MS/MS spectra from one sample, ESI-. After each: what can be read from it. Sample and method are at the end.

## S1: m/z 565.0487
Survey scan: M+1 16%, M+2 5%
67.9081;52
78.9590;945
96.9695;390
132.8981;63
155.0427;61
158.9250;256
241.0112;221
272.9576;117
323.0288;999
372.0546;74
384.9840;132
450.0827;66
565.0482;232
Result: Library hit: Uridine diphosphate glucose; C15H24N2O17P2; [M-H]-; O=c1ccn(C2OC(COP(=O)(O)OP(=O)(O)OC3OC(CO)C(O)C(O)C3O)C(O)C2O)c(=O)[nH]1. A positional isomer or stereoisomer could give the same spectrum. (Nucleosides, nucleotides, and analogues / Pyrimidine nucleotides). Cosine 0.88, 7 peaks. Eluted at 1.8 min. Collision energy 30.
Peak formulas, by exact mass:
- m/z 565.0482 precursor
- m/z 384.9840 C9H11N2O11P2-
- m/z 323.0288 C9H12N2O9P-
- m/z 241.0112 C6H10O8P-
- m/z 96.9695 H2O4P-
- m/z 78.9590 O3P-

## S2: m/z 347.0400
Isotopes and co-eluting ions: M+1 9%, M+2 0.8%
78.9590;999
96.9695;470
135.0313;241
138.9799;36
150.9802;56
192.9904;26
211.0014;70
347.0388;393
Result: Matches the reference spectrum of Inosine-5'-monophosphate. Formula C10H13N4O8P, ion [M-H]-, structure O=c1[nH]cnc2c1ncn2C1OC(COP(=O)(O)O)C(O)C1O. Belongs to Nucleosides, nucleotides, and analogues > Purine nucleotides. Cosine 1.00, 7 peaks. Eluted at 1.8 min. Collision energy 30.
Peak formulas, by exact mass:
- m/z 347.0388 precursor
- m/z 211.0014 C5H8O7P-
- m/z 192.9904 C5H6O6P-
- m/z 150.9802 C3H4O5P-
- m/z 138.9799 C2H4O5P-
- m/z 135.0313 C5H3N4O-
- m/z 96.9695 H2O4P- dihydrogen phosphate
- m/z 78.9590 O3P- metaphosphate

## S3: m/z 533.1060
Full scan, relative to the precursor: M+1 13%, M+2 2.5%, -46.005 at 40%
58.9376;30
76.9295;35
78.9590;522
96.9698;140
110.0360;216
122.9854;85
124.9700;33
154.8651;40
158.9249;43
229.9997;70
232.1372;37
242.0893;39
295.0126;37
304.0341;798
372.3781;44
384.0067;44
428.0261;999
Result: Formula C14H26N4O11P2, ion [M+HCOO]-. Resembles Citicoline (C[N+](C)(C)CCOP(=O)([O-])OP(=O)(O)OCC1OC(n2ccc(N)nc2=O)C(O)C1O) but not peak for peak; possibly an isomer. (Pyrimidine nucleotides). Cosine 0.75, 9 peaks. Eluted at 1.8 min. Collision energy 30.
Peak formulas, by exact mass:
- m/z 428.0261 C11H16N3O11P2-
- m/z 304.0341 C9H11N3O7P-
- m/z 122.9854 C2H4O4P-
- m/z 110.0360 C4H4N3O-
- m/z 96.9698 H2O4P-
- m/z 78.9590 O3P-

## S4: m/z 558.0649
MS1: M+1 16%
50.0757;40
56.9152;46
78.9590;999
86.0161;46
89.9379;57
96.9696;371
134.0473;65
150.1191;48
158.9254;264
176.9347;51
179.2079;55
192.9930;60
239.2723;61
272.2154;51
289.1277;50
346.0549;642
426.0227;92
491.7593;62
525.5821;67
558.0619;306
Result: C15H23N5O14P2, [M-H]-: Adenosine 5'-diphosphoribose or an isomer (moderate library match). Nc1ncnc2c1ncn2C1OC(COP(=O)(O)OP(=O)(O)OCC2OC(O)C(O)C2O)C(O)C1O Could also be Nc1ncnc2c1ncn2C1OC(COP(=O)(O)OP(=O)(O)OCC(O)C(O)C(O)C=O)C(O)C1O. (Purine nucleotides). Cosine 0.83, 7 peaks. Eluted at 1.8 min. Collision energy 30.
Peak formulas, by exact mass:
- m/z 558.0619 precursor
- m/z 134.0473 C5H4N5-
- m/z 96.9696 H2O4P-
- m/z 78.9590 O3P-

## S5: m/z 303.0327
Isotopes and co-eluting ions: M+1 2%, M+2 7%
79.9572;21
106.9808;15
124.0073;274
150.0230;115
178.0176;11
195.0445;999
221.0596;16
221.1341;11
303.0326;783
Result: Likely formula C7H16N2O7S2 ([M-H]-, ion C7H15N2O7S2-). Likely class: Carboxylic acids and derivatives. Eluted at 1.8 min. Collision energy 30.
Peak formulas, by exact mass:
- m/z 303.0326 precursor
- m/z 195.0445 C5H11N2O4S-
- m/z 150.0230 C4H8NO3S-
- m/z 124.0073 C2H6NO3S-
Possible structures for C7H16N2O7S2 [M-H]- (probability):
- CC(NCCS(=O)(=O)O)C(=O)NCCS(=O)(=O)O (in silico), p=0.14
- CN(CCS(=O)(=O)O)CC(=O)NCCS(=O)(=O)O (in silico), p=0.03
- something else, p=0.83

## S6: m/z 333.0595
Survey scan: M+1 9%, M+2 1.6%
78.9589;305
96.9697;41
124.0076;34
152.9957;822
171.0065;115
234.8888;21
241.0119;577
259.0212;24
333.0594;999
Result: Likely formula C9H19O11P ([M-H]-, ion C9H18O11P-). Likely class: Glycerophospholipids. Eluted at 1.8 min. Collision energy 30.
Peak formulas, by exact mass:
- m/z 333.0594 precursor
- m/z 241.0119 C6H10O8P- (C3H8O3 lost)
- m/z 171.0065 C3H8O6P-
- m/z 152.9957 C3H6O5P-
- m/z 96.9697 H2O4P-
- m/z 78.9589 O3P-
Possible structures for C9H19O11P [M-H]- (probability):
- Glycerylphosphoinositol, O=P(O)(OCC(O)CO)OC1C(O)C(O)C(O)C(O)C1O, p=0.49
- O=P(O)(OCC(O)CO)OC1OC(CO)C(O)C(O)C1O, p=0.07
- O=P(O)(OC(CO)CO)OC1C(O)C(O)C(O)C(O)C1O (in silico), p=0.03
- something else, p=0.41

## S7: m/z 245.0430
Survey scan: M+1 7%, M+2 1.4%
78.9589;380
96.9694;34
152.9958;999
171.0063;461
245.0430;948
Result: Composition C6H14O8P-; not identified further. Eluted at 1.8 min. Collision energy 30.
Peak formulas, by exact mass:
- m/z 245.0430 precursor
- m/z 171.0063 C3H8O6P- (C3H6O2 lost)
- m/z 152.9958 C3H6O5P- (C3H8O3 lost)
- m/z 78.9589 O3P-

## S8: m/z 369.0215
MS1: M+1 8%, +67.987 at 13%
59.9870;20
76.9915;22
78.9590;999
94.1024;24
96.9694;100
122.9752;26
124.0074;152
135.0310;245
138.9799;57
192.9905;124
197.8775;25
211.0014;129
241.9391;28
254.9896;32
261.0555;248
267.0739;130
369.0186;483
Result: Composition C10H11N4NaO8P-; not identified further. Likely class: Purine nucleotides. This ion alone may not settle the call. Eluted at 1.9 min. Collision energy 30.
Peak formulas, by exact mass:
- m/z 369.0186 precursor
- m/z 267.0739 C10H11N4O5-
- m/z 211.0014 C5H8O7P-
- m/z 96.9694 H2O4P-
- m/z 78.9590 O3P-

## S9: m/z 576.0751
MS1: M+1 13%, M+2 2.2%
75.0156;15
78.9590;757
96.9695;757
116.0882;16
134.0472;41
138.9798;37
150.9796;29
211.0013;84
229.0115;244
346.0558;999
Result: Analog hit: Adp-glucose | Nc1ncnc2c1ncn2C1OC(COP(=O)(O)OP(=O)(O)OC2OC(CO)C(O)C(O)C2O)C(O)C1O | [M-H]- | delta -12.0000 | -C. Formula C15H25N5O15P2, [M-H]-. The scaffold is a hypothesis. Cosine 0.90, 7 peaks. Eluted at 1.9 min. Collision energy 30.
Peak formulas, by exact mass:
- m/z 346.0558 C10H13N5O7P-
- m/z 229.0115 C5H10O8P-
- m/z 211.0013 C5H8O7P-
- m/z 150.9796 C3H4O5P-
- m/z 138.9798 C2H4O5P-
- m/z 134.0472 C5H4N5-
- m/z 96.9695 H2O4P-
- m/z 78.9590 O3P-

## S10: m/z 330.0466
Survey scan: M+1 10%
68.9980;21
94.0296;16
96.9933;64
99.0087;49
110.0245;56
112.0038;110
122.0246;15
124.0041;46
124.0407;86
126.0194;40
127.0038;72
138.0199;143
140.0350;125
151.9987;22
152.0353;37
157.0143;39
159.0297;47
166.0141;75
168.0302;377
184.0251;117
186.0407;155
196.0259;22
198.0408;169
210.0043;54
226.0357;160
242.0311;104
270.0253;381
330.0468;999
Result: Precursor ion composition C12H12NO10-; no structure assigned. Eluted at 1.9 min. Collision energy 30.
Peak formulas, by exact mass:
- m/z 330.0468 precursor
- m/z 270.0253 C10H8NO8- (C2H4O2 lost)
- m/z 242.0311 C9H8NO7- (C3H4O3 lost)
- m/z 226.0357 C9H8NO6-
- m/z 198.0408 C8H8NO5-
- m/z 196.0259 C8H6NO5-
- m/z 186.0407 C7H8NO5-
- m/z 184.0251 C7H6NO5-
- m/z 168.0302 C7H6NO4-
- m/z 166.0141 C7H4NO4-
- m/z 159.0297 C6H7O5-
- m/z 157.0143 C6H5O5-
- m/z 152.0353 C7H6NO3-
- m/z 140.0350 C6H6NO3-
- m/z 138.0199 C6H4NO3-
- m/z 127.0038 C5H3O4-
- m/z 126.0194 C5H4NO3-
- m/z 124.0407 C6H6NO2-
- m/z 122.0246 C6H4NO2-
- m/z 112.0038 C4H2NO3-
- m/z 110.0245 C5H4NO2-
- m/z 99.0087 C4H3O3-
- m/z 96.9933 C4HO3-
- m/z 94.0296 C5H4NO-
- m/z 68.9980 C3HO2-

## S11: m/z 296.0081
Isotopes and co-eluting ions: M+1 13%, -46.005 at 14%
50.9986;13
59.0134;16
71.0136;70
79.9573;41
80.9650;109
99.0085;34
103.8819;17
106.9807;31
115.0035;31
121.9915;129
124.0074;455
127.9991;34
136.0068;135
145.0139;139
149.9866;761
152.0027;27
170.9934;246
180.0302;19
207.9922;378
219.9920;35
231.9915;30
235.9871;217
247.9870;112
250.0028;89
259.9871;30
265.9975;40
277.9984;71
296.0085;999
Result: Composition C8H10NO9S-; not identified further. Eluted at 1.9 min. Collision energy 30.
Peak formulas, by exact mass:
- m/z 296.0085 precursor
- m/z 277.9984 C8H8NO8S- (H2O lost)
- m/z 265.9975 C7H8NO8S- (CH2O lost)
- m/z 250.0028 C7H8NO7S- (CH2O2 lost)
- m/z 247.9870 C7H6NO7S- (CH4O2 lost)
- m/z 235.9871 C6H6NO7S- (C2H4O2 lost)
- m/z 219.9920 C6H6NO6S- (C2H4O3 lost)
- m/z 207.9922 C5H6NO6S- (C3H4O3 lost)
- m/z 149.9866 C3H4NO4S-
- m/z 145.0139 C5H5O5-
- m/z 136.0068 C3H6NO3S-
- m/z 127.9991 C4H2NO4-
- m/z 124.0074 C2H6NO3S-
- m/z 121.9915 C2H4NO3S-
- m/z 115.0035 C4H3O4-
- m/z 106.9807 C2H3O3S-
- m/z 99.0085 C4H3O3-
- m/z 80.9650 HO3S-
- m/z 71.0136 C3H3O2-

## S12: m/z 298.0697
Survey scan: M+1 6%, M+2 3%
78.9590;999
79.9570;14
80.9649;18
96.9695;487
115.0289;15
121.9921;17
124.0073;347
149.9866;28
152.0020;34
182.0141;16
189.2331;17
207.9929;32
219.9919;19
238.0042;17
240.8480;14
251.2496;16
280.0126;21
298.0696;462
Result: Likely formula C9H18NO8P ([M-H]-, ion C9H17NO8P-). Eluted at 1.9 min. Collision energy 30.
Peak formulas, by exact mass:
- m/z 298.0696 precursor
- m/z 96.9695 H2O4P-
- m/z 78.9590 O3P-
Possible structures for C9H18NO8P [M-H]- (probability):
- O=C(O)C1CCCN1CC(O)C(O)COP(=O)(O)O, p=0.33
- Phosphopantothenic acid, CC(C)(COP(=O)(O)O)C(O)C(=O)NCCC(=O)O, p=0.20
- something else, p=0.47

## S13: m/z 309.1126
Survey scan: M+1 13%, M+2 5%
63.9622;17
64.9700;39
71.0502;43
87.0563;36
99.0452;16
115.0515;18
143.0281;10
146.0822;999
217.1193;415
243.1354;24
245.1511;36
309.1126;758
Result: Likely formula C11H22N2O6S ([M-H]-, ion C11H21N2O6S-). Eluted at 1.9 min. Collision energy 30.
Peak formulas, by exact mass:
- m/z 309.1126 precursor
- m/z 217.1193 C9H17N2O4- (C2H4O2S lost)
- m/z 146.0822 C6H12NO3-
- m/z 71.0502 C4H7O-
Possible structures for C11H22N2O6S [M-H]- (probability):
- CC(C)(CO)C(O)C(=O)NCCC(=O)NCCS(=O)O (in silico), p=0.23
- something else, p=0.77

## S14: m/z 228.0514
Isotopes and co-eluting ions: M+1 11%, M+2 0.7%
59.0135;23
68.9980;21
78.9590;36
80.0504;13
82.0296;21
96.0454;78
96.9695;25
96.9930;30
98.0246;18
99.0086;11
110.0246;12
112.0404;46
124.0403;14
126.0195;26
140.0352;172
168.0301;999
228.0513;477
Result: Composition C9H10NO6-; not identified further. Eluted at 1.9 min. Collision energy 30.
Peak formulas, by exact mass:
- m/z 228.0513 precursor
- m/z 168.0301 C7H6NO4- (C2H4O2 lost)
- m/z 140.0352 C6H6NO3- (C3H4O3 lost)
- m/z 112.0404 C5H6NO2-
- m/z 96.0454 C5H6NO-

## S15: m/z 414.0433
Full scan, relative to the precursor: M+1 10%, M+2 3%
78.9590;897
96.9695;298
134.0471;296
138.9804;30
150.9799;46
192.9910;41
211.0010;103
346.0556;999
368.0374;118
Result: Composition C11H14N5NaO9P-; not identified further. This ion alone may not settle the call. Eluted at 1.9 min. Collision energy 30.
Peak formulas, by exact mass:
- m/z 368.0374 C10H12N5NaO7P- (CH2O2 lost)
- m/z 346.0556 C10H13N5O7P- (CHNaO2 lost)
- m/z 96.9695 H2O4P-
- m/z 78.9590 O3P-

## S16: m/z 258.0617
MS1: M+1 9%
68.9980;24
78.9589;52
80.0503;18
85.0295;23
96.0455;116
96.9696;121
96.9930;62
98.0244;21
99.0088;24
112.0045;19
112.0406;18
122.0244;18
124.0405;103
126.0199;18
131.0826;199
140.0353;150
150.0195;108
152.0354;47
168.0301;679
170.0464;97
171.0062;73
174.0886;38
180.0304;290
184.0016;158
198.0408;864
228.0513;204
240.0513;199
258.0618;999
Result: Composition C10H12NO7-; not identified further. Eluted at 1.9 min. Collision energy 30.
Peak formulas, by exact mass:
- m/z 258.0618 precursor
- m/z 240.0513 C10H10NO6- (H2O lost)
- m/z 228.0513 C9H10NO6- (CH2O lost)
- m/z 198.0408 C8H8NO5- (C2H4O2 lost)
- m/z 184.0016 C7H4O6-•
- m/z 180.0304 C8H6NO4- (C2H6O3 lost)
- m/z 170.0464 C7H8NO4- (C3H4O3 lost)
- m/z 168.0301 C7H6NO4- (C3H6O3 lost)
- m/z 152.0354 C7H6NO3-
- m/z 150.0195 C7H4NO3-
- m/z 140.0353 C6H6NO3-
- m/z 124.0405 C6H6NO2-
- m/z 96.9930 C4HO3-
- m/z 96.0455 C5H6NO-

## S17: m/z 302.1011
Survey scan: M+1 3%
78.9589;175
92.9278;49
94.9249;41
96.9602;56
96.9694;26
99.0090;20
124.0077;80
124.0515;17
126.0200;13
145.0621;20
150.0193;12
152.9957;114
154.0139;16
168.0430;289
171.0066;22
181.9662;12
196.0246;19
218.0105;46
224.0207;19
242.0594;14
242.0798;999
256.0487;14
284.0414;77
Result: Composition C9H21NO8P-; not identified further. Likely class: Organic phosphoric acids and derivatives. Eluted at 1.9 min. Collision energy 30.
Peak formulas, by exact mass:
- m/z 242.0798 C7H17NO6P- (C2H4O2 lost)
- m/z 168.0430 C4H11NO4P-
- m/z 152.9957 C3H6O5P-
- m/z 78.9589 O3P-
Possible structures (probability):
- Glycero-3-phosphocholine, C[N+](C)(C)CCOP(=O)([O-])OCC(O)CO as [M+HCOO]-, p=0.28
- CN(C)CCOP(=O)(O)OCC(O)CO as [M+CH3COO]-, p=0.09
- beta-glycerylphosphocholine, C[N+](C)(C)CCOP(=O)([O-])OC(CO)CO as [M+HCOO]-, p=0.05
- something else, p=0.58

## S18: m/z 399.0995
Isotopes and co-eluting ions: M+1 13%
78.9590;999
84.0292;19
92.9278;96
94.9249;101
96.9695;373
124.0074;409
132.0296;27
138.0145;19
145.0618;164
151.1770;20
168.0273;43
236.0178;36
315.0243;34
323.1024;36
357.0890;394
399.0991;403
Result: Likely formula C13H25N2O8PS ([M-H]-, ion C13H24N2O8PS-). Likely class: Carboxylic acids and derivatives. Eluted at 1.9 min. Collision energy 30.
Peak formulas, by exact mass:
- m/z 399.0991 precursor
- m/z 357.0890 C11H22N2O7PS- (C2H2O lost)
- m/z 145.0618 C5H9N2O3-
- m/z 124.0074 C2H6NO3S-
- m/z 96.9695 H2O4P-
- m/z 78.9590 O3P-
Possible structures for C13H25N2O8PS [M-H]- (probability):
- S-acetylphosphopantotheine, CC(=O)SCCNC(=O)CCNC(=O)C(O)C(C)(C)COP(=O)(O)O, p=0.45
- something else, p=0.55

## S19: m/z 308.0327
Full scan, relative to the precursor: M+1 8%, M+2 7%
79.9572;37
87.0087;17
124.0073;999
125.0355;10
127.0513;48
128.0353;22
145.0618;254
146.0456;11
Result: No confident match or formula. Eluted at 2.0 min. Collision energy 30.

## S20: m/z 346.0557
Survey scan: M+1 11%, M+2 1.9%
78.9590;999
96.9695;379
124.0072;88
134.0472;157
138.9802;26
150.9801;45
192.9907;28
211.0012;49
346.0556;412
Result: Composition C10H13N5O7P-; not identified further. Likely class: Purine nucleotides. Eluted at 2.0 min. Collision energy 30.
Peak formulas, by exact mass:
- m/z 346.0556 precursor
- m/z 211.0012 C5H8O7P-
- m/z 150.9801 C3H4O5P-
- m/z 134.0472 C5H4N5-
- m/z 96.9695 H2O4P-
- m/z 78.9590 O3P-

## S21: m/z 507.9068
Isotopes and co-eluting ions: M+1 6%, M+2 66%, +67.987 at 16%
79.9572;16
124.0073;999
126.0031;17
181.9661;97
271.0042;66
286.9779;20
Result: Unknown. Eluted at 2.0 min. Collision energy 30.

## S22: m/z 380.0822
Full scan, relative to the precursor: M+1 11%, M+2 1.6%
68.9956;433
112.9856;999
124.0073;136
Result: Composition C12H15N5NaO8-; not identified further. This ion alone may not settle the call. Eluted at 2.0 min. Collision energy 30.
Peak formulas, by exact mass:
- m/z 112.9856 C2H2NaO4-
- m/z 68.9956 CH2NaO2-

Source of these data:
Mass spectrometer: Thermo Q Exactive Orbitrap
Run type: pooled QC
Method: negative mode
This injection: material: Heart; chromatography: Reversed phase; Imtakt Cadenza CD-C18 (150 x 2.1mm, 3um); treatment: High Fat Diet
Title: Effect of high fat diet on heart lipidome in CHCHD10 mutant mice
